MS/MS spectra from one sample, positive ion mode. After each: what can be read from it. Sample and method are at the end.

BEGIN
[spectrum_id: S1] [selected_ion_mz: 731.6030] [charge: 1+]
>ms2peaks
184.0744   999
93.0708   102 <C7H9+>
365.3036   102
164.9075   78
298.9220   76
588.5408   72
435.7428   70
163.1559   69
189.1632   68 <C14H21+>
281.7843   67
266.9781   66
300.8359   66
592.8700   66
95.0934   65
201.0064   65
338.2699   65 <C20H36NO3+>
456.8096   65
326.8048   64
END
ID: [M+H]+ of SM 36:1;O2, C41H83N2O6P (rule-based lipid annotation). Sum composition; the individual chains are not resolved. It comes off at 452 s.

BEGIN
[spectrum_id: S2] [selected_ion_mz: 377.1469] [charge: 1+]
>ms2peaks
243.0872   999
377.1450   316 <precursor>
172.0872   195 <C10H10N3+>
244.0901   149
216.0778   110
200.0829   75 <C11H10N3O+>
359.1328   70 <C17H19N4O5+ (H2O lost)>
245.0964   41
198.0650   33 <C11H8N3O+>
217.0817   28
END
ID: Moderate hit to Riboflavin, C(O)(C(O)CO)C(O)Cn1c2nc(=O)nc(O)c-2nc2cc(C)c(C)cc21; C17H20N4O6 as [M+H]+. The formula is firmer than the structure. It comes off at 168 s.

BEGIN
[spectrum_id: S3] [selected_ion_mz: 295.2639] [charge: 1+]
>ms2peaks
95.0850   999 <C7H11+>
109.1010   731 <C8H13+>
133.1020   440 <C10H13+>
93.0695   415 <C7H9+>
119.0861   382 <C9H11+>
105.0708   377 <C8H9+>
175.1489   309
91.0548   301 <C7H7+>
245.2273   284 <C18H29+ (CH6O2 lost)>
147.1177   271 <C11H15+>
81.0685   270 <C6H9+>
161.1346   257
77.0378   246 <C6H5+>
97.0641   245 <C6H9O+>
107.0845   245 <C8H11+>
263.2409   235
149.1334   217 <C11H17+>
121.1023   207 <C9H13+>
END
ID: The ion is C19H35O2+. Class: Fatty Acyls. It comes off at 539 s.

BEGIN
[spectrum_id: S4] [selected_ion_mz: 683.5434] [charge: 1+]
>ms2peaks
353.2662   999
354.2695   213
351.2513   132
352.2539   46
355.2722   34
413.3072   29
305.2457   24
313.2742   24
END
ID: The ion is C38H76NaO8+. It comes off at 469 s.

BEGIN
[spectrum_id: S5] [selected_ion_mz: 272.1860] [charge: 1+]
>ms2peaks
195.1384   999 <C12H19O2+ (C2H7NO2 lost)>
109.1021   365 <C8H13+>
149.1324   354 <C11H17+>
151.1482   350 <C11H19+>
167.1424   327 <C11H19O+>
139.0762   310 <C8H11O2+>
191.1422   249 <C13H19O+ (CH7NO3 lost)>
111.0805   230 <C7H11O+>
107.0848   186 <C8H11+>
193.1587   175 <C13H21O+ (CH5NO3 lost)>
196.1404   131
137.0956   125 <C9H13O+>
237.1520   118
135.0787   106
140.0784   106
125.0982   98
153.0934   97
95.0871   96 <C7H11+>
END
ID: Ion C14H26NO4+, likely [M+NH4]+ of C14H22O4; structure open. It comes off at 302 s.

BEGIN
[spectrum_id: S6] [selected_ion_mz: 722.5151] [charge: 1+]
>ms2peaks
579.5334   999
184.0718   630 <C5H15NO4P+>
87.0443   582 <C4H7O2+>
580.5378   458
117.0897   269 <C6H13O2+>
175.1297   250
164.0077   230
97.1015   228 <C7H13+>
99.1170   221 <C7H15+>
203.1316   201
233.1716   201
258.1657   201
279.2677   201 <C19H35O+>
441.2362   201
143.1372   196
155.1815   172
250.2519   172 <C17H32N+>
580.5988   172
END
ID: Formula only (level 4): ion C41H73NO7P+; adduct uncertain. It comes off at 566 s.

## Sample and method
Organism: Homo sapiens
Mass spectrometer: maXis
Material: breast milk
Method: RPLC positive mode, maXis impact HD
Project: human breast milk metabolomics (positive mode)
